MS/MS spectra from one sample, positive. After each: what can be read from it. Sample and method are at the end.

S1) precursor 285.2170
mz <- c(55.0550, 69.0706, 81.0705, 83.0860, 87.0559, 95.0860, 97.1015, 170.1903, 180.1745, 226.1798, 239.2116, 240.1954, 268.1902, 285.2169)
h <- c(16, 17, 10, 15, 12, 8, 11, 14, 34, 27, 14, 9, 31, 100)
label <- c("C4H7+", "C5H9+", "C6H9+", "C6H11+", "C3H7N2O+ (loss of C12H22O2)", "C7H11+ (loss of C8H18N2O3)", "C7H13+ (loss of C8H16N2O3)", "C11H24N+ (loss of C4H5NO3)", "C12H22N+ (loss of C3H7NO3)", "C13H24NO2+ (loss of C2H5NO)", "C14H27N2O+ (loss of CH2O2)", "C14H26NO2+ (loss of CH3NO)", "C15H26NO3+ (loss of NH3)", "precursor")
Annotation: C15H29N2O3+; most likely C15H28N2O3 as [M+H]+. No structure assigned. Energy setting: 27.5.
Candidates for C15H28N2O3 [M+H]+, with the chance of each: CCCCCCC=CCCCNC(CC(N)=O)C(=O)O (in silico) 0.16 | CCCCCC=CCCCNC(CCC(N)=O)C(=O)O 0.05 | other 0.79

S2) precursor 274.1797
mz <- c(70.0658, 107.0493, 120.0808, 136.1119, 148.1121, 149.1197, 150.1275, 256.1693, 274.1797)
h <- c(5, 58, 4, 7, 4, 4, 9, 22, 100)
label <- c("C4H8N+", "C7H7O+ (loss of C10H17NO)", "C8H10N+ (loss of C9H14O2)", "C9H14N+ (loss of C8H10O2)", "C10H14N+ (loss of C7H10O2)", NA, "C10H16N+ (loss of C7H8O2)", "C17H22NO+ (loss of H2O)", "precursor")
Annotation: C17H24NO2+; most likely C17H23NO2 as [M+H]+. No structure assigned. Energy setting: 27.5.

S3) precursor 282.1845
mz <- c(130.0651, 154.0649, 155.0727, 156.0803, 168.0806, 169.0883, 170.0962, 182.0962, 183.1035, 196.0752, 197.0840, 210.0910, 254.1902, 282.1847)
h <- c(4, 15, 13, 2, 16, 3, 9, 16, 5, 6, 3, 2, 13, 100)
label <- c("C9H8N+ (loss of C10H16O)", "C11H8N+ (loss of C8H16O)", "C11H9N+•", "C11H10N+ (loss of C8H14O)", "C12H10N+ (loss of C7H14O)", "C12H11N+•", "C12H12N+ (loss of C7H12O)", "C13H12N+ (loss of C6H12O)", NA, "C13H10NO+ (loss of C6H14)", "C13H11NO+•", "C14H12NO+ (loss of C5H12)", "C18H24N+ (loss of CO)", "precursor")
Annotation: The ion is C19H24NO+. Energy setting: 27.5.

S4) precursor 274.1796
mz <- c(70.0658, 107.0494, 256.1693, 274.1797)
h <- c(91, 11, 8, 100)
label <- c("C4H8N+", "C7H7O+ (loss of C10H17NO)", "C17H22NO+ (loss of H2O)", "precursor")
Annotation: C17H24NO2+; most likely C17H23NO2 as [M+H]+. No structure assigned. Energy setting: 27.5.

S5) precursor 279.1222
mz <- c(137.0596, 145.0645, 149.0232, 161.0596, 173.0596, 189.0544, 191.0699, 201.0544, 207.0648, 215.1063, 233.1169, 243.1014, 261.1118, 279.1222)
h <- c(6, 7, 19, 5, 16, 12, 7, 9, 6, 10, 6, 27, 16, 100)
label <- c("C8H9O2+ (loss of C7H10O3)", "C10H9O+ (loss of C5H10O4)", "C8H5O3+ (loss of C7H14O2)", "C10H9O2+ (loss of C5H10O3)", "C11H9O2+ (loss of C4H10O3)", "C11H9O3+ (loss of C4H10O2)", "C11H11O3+ (loss of C4H8O2)", "C12H9O3+ (loss of C3H10O2)", "C11H11O4+ (loss of C4H8O)", "C14H15O2+ (loss of CH2O2 + H2O)", "C14H17O3+ (loss of CH2O2)", "C15H15O3+ (loss of 2 H2O)", "C15H17O4+ (loss of H2O)", "precursor")
Annotation: C15H19O5+; most likely C15H18O5 as [M+H]+. No structure assigned. Energy setting: 27.5.

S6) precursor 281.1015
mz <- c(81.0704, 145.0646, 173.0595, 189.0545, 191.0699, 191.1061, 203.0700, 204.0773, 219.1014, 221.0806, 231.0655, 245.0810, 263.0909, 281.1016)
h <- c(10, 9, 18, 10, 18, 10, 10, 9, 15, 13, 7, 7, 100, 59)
label <- c("C6H9+", "C10H9O+ (loss of C4H8O5)", "C11H9O2+ (loss of C3H8O4)", "C11H9O3+ (loss of C3H8O3)", "C11H11O3+ (loss of C3H6O3)", "C12H15O2+ (loss of C2H2O4)", "C12H11O3+ (loss of C2H6O3)", NA, "C13H15O3+ (loss of CH2O3)", "C12H13O4+ (loss of C2H4O2)", "C13H11O4+ (loss of CH6O2)", "C14H13O4+ (loss of 2 H2O)", "C14H15O5+ (loss of H2O)", "precursor")
Annotation: C14H17O6+; most likely C14H16O6 as [M+H]+. No structure assigned. Energy setting: 27.5.

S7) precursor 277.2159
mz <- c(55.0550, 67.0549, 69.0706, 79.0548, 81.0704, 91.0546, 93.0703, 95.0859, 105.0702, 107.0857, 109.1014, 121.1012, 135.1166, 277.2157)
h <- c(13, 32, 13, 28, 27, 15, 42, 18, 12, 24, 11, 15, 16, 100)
label <- c("C4H7+", "C5H7+", "C5H9+", "C6H7+ (loss of C12H22O2)", "C6H9+ (loss of C12H20O2)", "C7H7+ (loss of C11H22O2)", "C7H9+ (loss of C11H20O2)", "C7H11+ (loss of C11H18O2)", "C8H9+ (loss of C10H20O2)", "C8H11+ (loss of C10H18O2)", "C8H13+ (loss of C10H16O2)", "C9H13+ (loss of C9H16O2)", "C10H15+ (loss of C8H14O2)", "precursor")
Annotation: The ion is C18H29O2+. Energy setting: 27.5.

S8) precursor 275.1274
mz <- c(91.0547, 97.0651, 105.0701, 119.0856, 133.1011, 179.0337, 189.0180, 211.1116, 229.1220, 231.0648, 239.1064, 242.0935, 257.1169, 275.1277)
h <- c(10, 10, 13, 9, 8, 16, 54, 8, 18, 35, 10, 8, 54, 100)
label <- c("C7H7+ (loss of C9H12O4)", "C6H9O+ (loss of C10H10O3)", "C8H9+ (loss of C8H10O4)", "C9H11+ (loss of C7H8O4)", "C10H13+ (loss of C6H6O4)", "C9H7O4+ (loss of C7H12)", NA, "C15H15O+ (loss of CH2O2 + H2O)", "C15H17O2+ (loss of CH2O2)", "C13H11O4+ (loss of C3H8)", "C16H15O2+ (loss of 2 H2O)", "C15H14O3+•", "C16H17O3+ (loss of H2O)", "precursor")
Annotation: The ion is C16H19O4+. Energy setting: 27.5.

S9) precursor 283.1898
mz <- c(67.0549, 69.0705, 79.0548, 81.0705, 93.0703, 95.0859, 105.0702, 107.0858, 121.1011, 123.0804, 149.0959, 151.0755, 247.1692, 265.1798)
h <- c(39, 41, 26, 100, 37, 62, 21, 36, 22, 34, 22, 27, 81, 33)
label <- c("C5H7+", "C5H9+", "C6H7+", "C6H9+", "C7H9+ (loss of C9H18O4)", "C7H11+ (loss of C9H16O4)", "C8H9+ (loss of C8H18O4)", "C8H11+ (loss of C8H16O4)", "C9H13+ (loss of C7H14O4)", "C8H11O+ (loss of C8H16O3)", "C10H13O+ (loss of C6H14O3)", "C9H11O2+ (loss of C7H16O2)", "C16H23O2+ (loss of 2 H2O)", NA)
Annotation: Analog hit: FA 20:3;O2 | [M+H]+ | delta -56.0626 | -C4H8. Ion C16H27O4+, neutral C16H26O4. The link is tentative. Energy setting: 27.5.

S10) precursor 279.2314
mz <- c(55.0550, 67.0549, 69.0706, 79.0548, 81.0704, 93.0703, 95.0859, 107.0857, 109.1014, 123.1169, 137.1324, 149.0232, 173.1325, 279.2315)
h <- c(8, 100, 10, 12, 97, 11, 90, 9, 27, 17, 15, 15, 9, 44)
label <- c("C4H7+", "C5H7+", "C5H9+", "C6H7+", "C6H9+ (loss of C12H22O2)", "C7H9+ (loss of C11H22O2)", "C7H11+ (loss of C11H20O2)", "C8H11+ (loss of C10H20O2)", "C8H13+ (loss of C10H18O2)", "C9H15+ (loss of C9H16O2)", "C10H17+ (loss of C8H14O2)", NA, NA, "precursor")
Annotation: The ion is C18H31O2+. Class: Fatty Acyls. Energy setting: 27.5.

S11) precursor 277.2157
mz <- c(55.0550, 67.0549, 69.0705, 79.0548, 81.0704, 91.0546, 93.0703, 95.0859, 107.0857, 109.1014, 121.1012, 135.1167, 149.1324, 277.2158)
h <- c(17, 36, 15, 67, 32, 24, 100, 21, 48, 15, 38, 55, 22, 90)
label <- c("C4H7+", "C5H7+", "C5H9+", "C6H7+ (loss of C12H22O2)", "C6H9+ (loss of C12H20O2)", "C7H7+ (loss of C11H22O2)", "C7H9+ (loss of C11H20O2)", "C7H11+ (loss of C11H18O2)", "C8H11+ (loss of C10H18O2)", "C8H13+ (loss of C10H16O2)", "C9H13+ (loss of C9H16O2)", "C10H15+ (loss of C8H14O2)", "C11H17+ (loss of C7H12O2)", "precursor")
Annotation: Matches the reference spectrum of FA 18:3;O: C18H30O3, ion [M+H-H2O]+. (fatty acid). Energy setting: 27.5.

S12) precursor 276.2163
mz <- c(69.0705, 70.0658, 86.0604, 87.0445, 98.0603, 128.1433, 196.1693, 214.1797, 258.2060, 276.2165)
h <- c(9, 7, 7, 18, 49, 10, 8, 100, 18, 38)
label <- c("C5H9+", "C4H8N+", "C4H8NO+ (loss of C10H22O3)", "C4H7O2+ (loss of C10H23NO2)", "C5H8NO+ (loss of C9H22O3)", "C8H18N+ (loss of C6H12O4)", "C12H22NO+ (loss of C2H8O3)", "C12H24NO2+ (loss of C2H6O2)", "C14H28NO3+ (loss of H2O)", "precursor")
Annotation: Best ion formula, uncertain: C14H30NO4+. Energy setting: 27.5.
Candidates for C14H29NO4 [M+H]+, with the chance of each: 2-(hydroxymethyl)-1-octylpiperidine-3,4,5-triol, CCCCCCCCN1CC(O)C(O)C(O)C1CO 0.16 | 1-(4-ethylhexyl)-2-(hydroxymethyl)piperidine-3,4,5-triol, CCC(CC)CCCN1CC(O)C(O)C(O)C1CO 0.06 | other 0.78

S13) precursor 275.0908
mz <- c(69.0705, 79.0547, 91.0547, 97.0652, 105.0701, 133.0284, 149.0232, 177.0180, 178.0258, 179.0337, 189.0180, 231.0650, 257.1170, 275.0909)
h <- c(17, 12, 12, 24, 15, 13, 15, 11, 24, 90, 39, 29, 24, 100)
label <- c("C5H9+", "C6H7+ (loss of C9H8O5)", "C7H7+ (loss of C8H8O5)", "C6H9O+ (loss of C9H6O4)", "C8H9+ (loss of C7H6O5)", "C8H5O2+ (loss of C7H10O3)", "C8H5O3+ (loss of C7H10O2)", "C9H5O4+ (loss of C6H10O)", "C9H6O4+•", "C9H7O4+ (loss of C6H8O)", NA, "C13H11O4+ (loss of C2H4O)", NA, "precursor")
Annotation: Best ion formula, uncertain: C15H15O5+. Energy setting: 27.5.

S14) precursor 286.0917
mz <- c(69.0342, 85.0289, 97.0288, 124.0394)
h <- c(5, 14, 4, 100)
label <- c("C4H5O+", "C4H5O2+", "C5H5O2+ (loss of C7H11NO5)", "C6H6NO2+ (loss of C6H10O5)")
Annotation: The ion is C12H16NO7+. Energy setting: 27.5.

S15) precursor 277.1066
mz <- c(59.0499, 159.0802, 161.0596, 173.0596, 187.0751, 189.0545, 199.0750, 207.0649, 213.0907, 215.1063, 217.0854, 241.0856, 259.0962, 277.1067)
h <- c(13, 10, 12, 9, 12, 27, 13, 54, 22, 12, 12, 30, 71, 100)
label <- c("C3H7O+", "C11H11O+ (loss of C4H6O4)", "C10H9O2+ (loss of C5H8O3)", "C11H9O2+ (loss of C4H8O3)", "C12H11O2+ (loss of C3H6O3)", "C11H9O3+ (loss of C4H8O2)", "C13H11O2+ (loss of C2H6O3)", "C11H11O4+ (loss of C4H6O)", "C14H13O2+ (loss of CH2O2 + H2O)", "C14H15O2+ (loss of CH2O3)", "C13H13O3+ (loss of C2H4O2)", "C15H13O3+ (loss of 2 H2O)", "C15H15O4+ (loss of H2O)", "precursor")
Annotation: C15H17O5+; most likely C15H16O5 as [M+H]+. No structure assigned. Energy setting: 27.5.
Candidates for C15H16O5 [M+H]+, with the chance of each: CC(O)CC=CC1=CC2=CC(=O)C(C)(O)C(=O)C2=CO1 0.40 | other 0.60

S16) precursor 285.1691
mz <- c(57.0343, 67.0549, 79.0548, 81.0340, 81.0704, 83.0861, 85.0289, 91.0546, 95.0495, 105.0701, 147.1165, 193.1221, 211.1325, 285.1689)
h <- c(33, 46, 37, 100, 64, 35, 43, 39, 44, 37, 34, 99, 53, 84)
label <- c("C3H5O+", "C5H7+", "C6H7+", "C5H5O+", "C6H9+", "C6H11+", "C4H5O2+", "C7H7+ (loss of C8H18O5)", "C6H7O+ (loss of C9H18O4)", "C8H9+ (loss of C7H16O5)", "C11H15+ (loss of C4H10O5)", "C12H17O2+ (loss of C3H8O3)", "C12H19O3+ (loss of C3H6O2)", "precursor")
Annotation: C15H25O5+; most likely C15H24O5 as [M+H]+. No structure assigned. Class: Fatty Acyls. Energy setting: 27.5.
Candidates for C15H24O5 [M+H]+, with the chance of each: O=C(CCCCCCCc1ccco1)OCC(O)CO (in silico) 0.11 | CCC=CCC1C(=O)CCC1CC(=O)OCC(O)CO 0.10 | other 0.79

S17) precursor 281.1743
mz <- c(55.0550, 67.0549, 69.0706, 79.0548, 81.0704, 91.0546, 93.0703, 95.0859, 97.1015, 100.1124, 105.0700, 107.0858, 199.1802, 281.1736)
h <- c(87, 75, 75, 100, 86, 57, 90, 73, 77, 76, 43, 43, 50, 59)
label <- c("C4H7+", "C5H7+", "C5H9+", "C6H7+", "C6H9+", "C7H7+ (loss of C9H18O4)", "C7H9+ (loss of C9H16O4)", "C7H11+ (loss of C9H14O4)", "C7H13+ (loss of C9H12O4)", NA, "C8H9+ (loss of C8H16O4)", "C8H11+ (loss of C8H14O4)", NA, "precursor")
Annotation: The ion is C16H25O4+. Energy setting: 27.5.

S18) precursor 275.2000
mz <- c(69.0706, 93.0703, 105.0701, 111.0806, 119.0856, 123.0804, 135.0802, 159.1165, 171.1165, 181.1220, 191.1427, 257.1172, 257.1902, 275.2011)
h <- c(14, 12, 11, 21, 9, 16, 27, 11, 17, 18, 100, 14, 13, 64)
label <- c("C5H9+", "C7H9+ (loss of C11H18O2)", "C8H9+ (loss of C10H18O2)", "C7H11O+ (loss of C11H16O)", "C9H11+ (loss of C9H16O2)", "C8H11O+ (loss of C10H16O)", "C9H11O+ (loss of C9H16O)", "C12H15+ (loss of C6H12O2)", "C13H15+ (loss of C5H12O2)", "C11H17O2+ (loss of C7H10)", "C13H19O+ (loss of C5H8O)", NA, "C18H25O+ (loss of H2O)", "precursor")
Annotation: The ion is C18H27O2+. Energy setting: 27.5.

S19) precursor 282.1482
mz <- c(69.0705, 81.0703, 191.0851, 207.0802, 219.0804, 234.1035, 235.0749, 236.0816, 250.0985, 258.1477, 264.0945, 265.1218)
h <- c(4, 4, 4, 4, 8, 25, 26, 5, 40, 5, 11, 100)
label <- c("C5H9+", "C6H9+", "C15H11+ (loss of C3H9NO2)", "C15H11O+ (loss of C3H9NO)", "C16H11O+ (loss of C2H9NO)", "C17H14O+•", NA, NA, "C17H14O2+•", NA, NA, "C18H17O2+ (loss of NH3)")
Annotation: The ion is C18H20NO2+. Class: Aporphines. Energy setting: 27.5.

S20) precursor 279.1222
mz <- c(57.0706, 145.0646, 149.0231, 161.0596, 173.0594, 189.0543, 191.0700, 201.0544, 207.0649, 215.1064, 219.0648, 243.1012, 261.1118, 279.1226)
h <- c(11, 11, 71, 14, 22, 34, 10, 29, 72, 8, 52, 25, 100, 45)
label <- c("C4H9+", "C10H9O+ (loss of C5H10O4)", "C8H5O3+ (loss of C7H14O2)", "C10H9O2+ (loss of C5H10O3)", "C11H9O2+ (loss of C4H10O3)", "C11H9O3+ (loss of C4H10O2)", "C11H11O3+ (loss of C4H8O2)", "C12H9O3+ (loss of C3H10O2)", "C11H11O4+ (loss of C4H8O)", "C14H15O2+ (loss of CH2O2 + H2O)", "C12H11O4+ (loss of C3H8O)", "C15H15O3+ (loss of 2 H2O)", "C15H17O4+ (loss of H2O)", "precursor")
Annotation: C15H19O5+; most likely C15H18O5 as [M+H]+. No structure assigned. Energy setting: 27.5.

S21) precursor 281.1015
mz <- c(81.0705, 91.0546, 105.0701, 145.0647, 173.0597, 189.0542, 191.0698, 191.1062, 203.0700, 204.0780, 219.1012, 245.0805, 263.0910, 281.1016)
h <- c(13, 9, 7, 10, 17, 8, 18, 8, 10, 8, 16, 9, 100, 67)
label <- c("C6H9+", "C7H7+ (loss of C7H10O6)", "C8H9+ (loss of C6H8O6)", "C10H9O+ (loss of C4H8O5)", "C11H9O2+ (loss of C3H8O4)", "C11H9O3+ (loss of C3H8O3)", "C11H11O3+ (loss of C3H6O3)", "C12H15O2+ (loss of C2H2O4)", "C12H11O3+ (loss of C2H6O3)", NA, "C13H15O3+ (loss of CH2O3)", "C14H13O4+ (loss of 2 H2O)", "C14H15O5+ (loss of H2O)", "precursor")
Annotation: C14H17O6+; most likely C14H16O6 as [M+H]+. No structure assigned. Energy setting: 27.5.

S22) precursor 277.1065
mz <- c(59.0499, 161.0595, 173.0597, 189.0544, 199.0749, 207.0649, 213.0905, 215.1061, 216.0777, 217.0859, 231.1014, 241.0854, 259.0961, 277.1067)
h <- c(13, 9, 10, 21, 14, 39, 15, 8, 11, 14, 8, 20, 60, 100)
label <- c("C3H7O+", "C10H9O2+ (loss of C5H8O3)", "C11H9O2+ (loss of C4H8O3)", "C11H9O3+ (loss of C4H8O2)", "C13H11O2+ (loss of C2H6O3)", "C11H11O4+ (loss of C4H6O)", "C14H13O2+ (loss of CH2O2 + H2O)", "C14H15O2+ (loss of CH2O3)", "C13H12O3+•", "C13H13O3+ (loss of C2H4O2)", "C14H15O3+ (loss of CH2O2)", "C15H13O3+ (loss of 2 H2O)", "C15H15O4+ (loss of H2O)", "precursor")
Annotation: C15H17O5+; most likely C15H16O5 as [M+H]+. No structure assigned. Energy setting: 27.5.
Candidates for C15H16O5 [M+H]+, with the chance of each: CC(O)CC=CC1=CC2=CC(=O)C(C)(O)C(=O)C2=CO1 0.40 | other 0.60

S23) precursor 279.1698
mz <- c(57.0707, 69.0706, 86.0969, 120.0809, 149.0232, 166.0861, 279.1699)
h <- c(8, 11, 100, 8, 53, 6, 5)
label <- c("C4H9+", "C5H9+", "C5H12N+ (loss of C10H11NO3)", "C8H10N+ (loss of C7H13NO3)", "C8H5O3+ (loss of C7H18N2)", "C9H12NO2+ (loss of C6H11NO)", "precursor")
Annotation: C15H23N2O3+; most likely C15H22N2O3 as [M+H]+. No structure assigned. Class: Carboxylic acids and derivatives. Energy setting: 27.5.
Candidates for C15H22N2O3 [M+H]+, with the chance of each: H-Ile-Phe, CCC(C)C(N)C(=O)NC(Cc1ccccc1)C(=O)O 0.17 | H-Leu-Phe-OH, CC(C)CC(N)C(=O)NC(Cc1ccccc1)C(=O)O 0.06 | other 0.77

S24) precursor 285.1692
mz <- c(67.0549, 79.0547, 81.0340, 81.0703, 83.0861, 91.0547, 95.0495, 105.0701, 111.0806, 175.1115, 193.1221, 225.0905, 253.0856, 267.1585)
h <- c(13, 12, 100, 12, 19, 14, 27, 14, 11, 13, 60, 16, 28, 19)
label <- c("C5H7+", "C6H7+", "C5H5O+", "C6H9+", "C6H11+", "C7H7+ (loss of C8H18O5)", "C6H7O+ (loss of C9H18O4)", "C8H9+ (loss of C7H16O5)", "C7H11O+ (loss of C8H14O4)", "C12H15O+ (loss of C3H10O4)", "C12H17O2+ (loss of C3H8O3)", NA, NA, "C15H23O4+ (loss of H2O)")
Annotation: C15H25O5+; most likely C15H24O5 as [M+H]+. No structure assigned. Energy setting: 27.5.
Candidates for C15H24O5 [M+H]+, with the chance of each: O=C(CCCCCCCc1ccco1)OCC(O)CO (in silico) 0.11 | CCC=CCC1C(=O)CCC1CC(=O)OCC(O)CO 0.10 | other 0.79

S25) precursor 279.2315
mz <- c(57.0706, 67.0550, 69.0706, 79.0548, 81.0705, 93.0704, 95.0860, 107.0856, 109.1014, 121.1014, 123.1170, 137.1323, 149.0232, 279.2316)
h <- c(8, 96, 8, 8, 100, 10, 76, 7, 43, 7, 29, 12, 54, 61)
label <- c("C4H9+", "C5H7+", "C5H9+", "C6H7+", "C6H9+ (loss of C12H22O2)", "C7H9+ (loss of C11H22O2)", "C7H11+ (loss of C11H20O2)", "C8H11+ (loss of C10H20O2)", "C8H13+ (loss of C10H18O2)", "C9H13+ (loss of C9H18O2)", "C9H15+ (loss of C9H16O2)", "C10H17+ (loss of C8H14O2)", NA, "precursor")
Annotation: The ion is C18H31O2+. Class: Fatty Acyls. Energy setting: 27.5.

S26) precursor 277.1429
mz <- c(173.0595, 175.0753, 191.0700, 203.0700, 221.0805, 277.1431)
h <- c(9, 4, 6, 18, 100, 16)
label <- c("C11H9O2+ (loss of C5H12O2)", "C11H11O2+ (loss of C5H10O2)", "C11H11O3+ (loss of C5H10O)", "C12H11O3+ (loss of C4H10O)", "C12H13O4+ (loss of C4H8)", "precursor")
Annotation: C16H21O4+; most likely C16H20O4 as [M+H]+. No structure assigned. Energy setting: 27.5.
Candidates for C16H20O4 [M+H]+, with the chance of each: COc1cc2c(c(O)c1CC=C(C)C)C(=O)OC(C)C2 (in silico) 0.13 | other 0.87

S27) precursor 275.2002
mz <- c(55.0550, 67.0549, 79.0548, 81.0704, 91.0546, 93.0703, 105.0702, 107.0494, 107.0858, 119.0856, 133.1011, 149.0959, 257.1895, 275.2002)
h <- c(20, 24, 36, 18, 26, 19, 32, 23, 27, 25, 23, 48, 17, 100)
label <- c("C4H7+", "C5H7+", "C6H7+ (loss of C12H20O2)", "C6H9+ (loss of C12H18O2)", "C7H7+ (loss of C11H20O2)", "C7H9+ (loss of C11H18O2)", "C8H9+ (loss of C10H18O2)", "C7H7O+ (loss of C11H20O)", "C8H11+ (loss of C10H16O2)", "C9H11+ (loss of C9H16O2)", "C10H13+ (loss of C8H14O2)", "C10H13O+ (loss of C8H14O)", "C18H25O+ (loss of H2O)", "precursor")
Annotation: The ion is C18H27O2+. Energy setting: 27.5.

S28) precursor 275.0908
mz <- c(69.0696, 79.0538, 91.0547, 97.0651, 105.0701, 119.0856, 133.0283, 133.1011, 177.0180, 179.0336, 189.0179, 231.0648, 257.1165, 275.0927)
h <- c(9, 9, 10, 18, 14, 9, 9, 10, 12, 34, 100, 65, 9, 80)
label <- c("C5H9+", "C6H7+ (loss of C9H8O5)", "C7H7+ (loss of C8H8O5)", "C6H9O+ (loss of C9H6O4)", "C8H9+ (loss of C7H6O5)", "C9H11+ (loss of C6H4O5)", "C8H5O2+ (loss of C7H10O3)", NA, "C9H5O4+ (loss of C6H10O)", "C9H7O4+ (loss of C6H8O)", NA, "C13H11O4+ (loss of C2H4O)", NA, "precursor")
Annotation: Best ion formula, uncertain: C15H15O5+. Energy setting: 27.5.

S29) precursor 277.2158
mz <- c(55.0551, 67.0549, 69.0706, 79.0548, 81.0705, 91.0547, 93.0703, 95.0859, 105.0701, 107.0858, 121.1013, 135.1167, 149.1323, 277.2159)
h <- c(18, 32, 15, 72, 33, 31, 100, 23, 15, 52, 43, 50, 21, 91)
label <- c("C4H7+", "C5H7+", "C5H9+", "C6H7+ (loss of C12H22O2)", "C6H9+ (loss of C12H20O2)", "C7H7+ (loss of C11H22O2)", "C7H9+ (loss of C11H20O2)", "C7H11+ (loss of C11H18O2)", "C8H9+ (loss of C10H20O2)", "C8H11+ (loss of C10H18O2)", "C9H13+ (loss of C9H16O2)", "C10H15+ (loss of C8H14O2)", "C11H17+ (loss of C7H12O2)", "precursor")
Annotation: The ion is C18H29O2+. Energy setting: 27.5.

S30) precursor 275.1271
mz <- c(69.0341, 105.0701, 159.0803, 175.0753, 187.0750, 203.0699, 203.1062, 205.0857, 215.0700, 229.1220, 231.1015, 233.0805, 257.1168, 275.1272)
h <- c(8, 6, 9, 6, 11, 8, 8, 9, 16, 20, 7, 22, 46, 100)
label <- c("C4H5O+", "C8H9+ (loss of C8H10O4)", "C11H11O+ (loss of C5H8O3)", "C11H11O2+ (loss of C5H8O2)", "C12H11O2+ (loss of C4H8O2)", "C12H11O3+ (loss of C4H8O)", "C13H15O2+ (loss of C3H4O2)", "C12H13O3+ (loss of C4H6O)", "C13H11O3+ (loss of C3H8O)", "C15H17O2+ (loss of CH2O2)", "C14H15O3+ (loss of C2H4O)", "C13H13O4+ (loss of C3H6)", "C16H17O3+ (loss of H2O)", "precursor")
Annotation: The ion is C16H19O4+. Energy setting: 27.5.
Candidates for C16H20O5 [M+H-H2O]+, with the chance of each: Coriandrone B, COc1cc2c(c3c1CC(O)C(C)(C)O3)C(=O)OC(C)C2 0.05 | Coriandrone A, COc1cc2c(c3c1CC(C(C)(C)O)O3)C(=O)OC(C)C2 0.05 | other 0.90

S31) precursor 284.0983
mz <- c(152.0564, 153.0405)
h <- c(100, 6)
label <- c("C5H6N5O+ (loss of C5H8O4)", "C5H5N4O2+ (loss of C5H9NO3)")
Annotation: C10H14N5O5+; most likely C10H13N5O5 as [M+H]+. No structure assigned. Class: Purine nucleosides. Energy setting: 27.5.
Candidates for C10H13N5O5 [M+H]+, with the chance of each: Guanosine, Nc1nc2c(ncn2C2OC(CO)C(O)C2O)c(=O)[nH]1 0.43 | other 0.57

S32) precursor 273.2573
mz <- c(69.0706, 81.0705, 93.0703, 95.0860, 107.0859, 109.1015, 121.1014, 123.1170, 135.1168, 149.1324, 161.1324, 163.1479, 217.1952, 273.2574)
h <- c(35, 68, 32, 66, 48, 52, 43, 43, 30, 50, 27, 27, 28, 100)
label <- c("C5H9+", "C6H9+ (loss of C14H24)", "C7H9+ (loss of C13H24)", "C7H11+ (loss of C13H22)", "C8H11+ (loss of C12H22)", "C8H13+ (loss of C12H20)", "C9H13+ (loss of C11H20)", "C9H15+ (loss of C11H18)", "C10H15+ (loss of C10H18)", "C11H17+ (loss of C9H16)", "C12H17+ (loss of C8H16)", "C12H19+ (loss of C8H14)", "C16H25+ (loss of C4H8)", "precursor")
Annotation: The ion is C20H33+. Energy setting: 27.5.

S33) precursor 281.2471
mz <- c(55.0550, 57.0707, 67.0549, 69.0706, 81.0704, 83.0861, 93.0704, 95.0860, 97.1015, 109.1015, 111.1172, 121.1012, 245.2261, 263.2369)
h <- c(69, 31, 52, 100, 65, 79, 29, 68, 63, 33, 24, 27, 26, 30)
label <- c("C4H7+", "C4H9+", "C5H7+", "C5H9+", "C6H9+", "C6H11+ (loss of C12H22O2)", "C7H9+ (loss of C11H24O2)", "C7H11+ (loss of C11H22O2)", "C7H13+ (loss of C11H20O2)", "C8H13+ (loss of C10H20O2)", "C8H15+ (loss of C10H18O2)", "C9H13+ (loss of C9H20O2)", "C18H29+ (loss of 2 H2O)", "C18H31O+ (loss of H2O)")
Annotation: The ion is C18H33O2+. Class: Fatty Acyls. Energy setting: 27.5.

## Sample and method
Study organism: Coriandrum sativum
Mass spectrometer: Q Exactive
Data set: Reference metabolome of Coriandrum sativum, several tissues, redundant spectra removed
